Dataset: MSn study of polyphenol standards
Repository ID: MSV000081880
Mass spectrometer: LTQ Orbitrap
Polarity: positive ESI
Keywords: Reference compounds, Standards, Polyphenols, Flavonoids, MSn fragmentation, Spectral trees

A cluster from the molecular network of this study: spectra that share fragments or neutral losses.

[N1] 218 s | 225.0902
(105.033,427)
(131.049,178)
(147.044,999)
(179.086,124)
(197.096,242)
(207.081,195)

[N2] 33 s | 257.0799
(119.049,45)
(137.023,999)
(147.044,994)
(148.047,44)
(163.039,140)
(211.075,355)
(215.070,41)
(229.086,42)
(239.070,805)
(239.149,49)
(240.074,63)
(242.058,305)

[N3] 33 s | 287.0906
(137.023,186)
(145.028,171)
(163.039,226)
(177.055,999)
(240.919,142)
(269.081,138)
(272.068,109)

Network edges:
N2 = N1 +O2 (31.990)
N3 = N2 +CH2O (30.011)

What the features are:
N1: 4-Hydroxychalcone, C15H12O2, [M+H]+, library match (level 2). SMILES O=C(C=Cc1ccc(O)cc1)c1ccccc1
N2: Putatively isoliquiritigenin (C15H12O4, [M+H]+): O=C(C=Cc1ccc(O)cc1)c1ccc(O)cc1O Ambiguous: Liquiritigenin (O=C1CC(c2ccc(O)cc2)Oc2cc(O)ccc21) fits too.
N3: [M+H]+, C16H14O5, c1(OC)cc(C=CC(=O)c2ccc(O)cc2O)ccc1O, Homobutein [level 2]
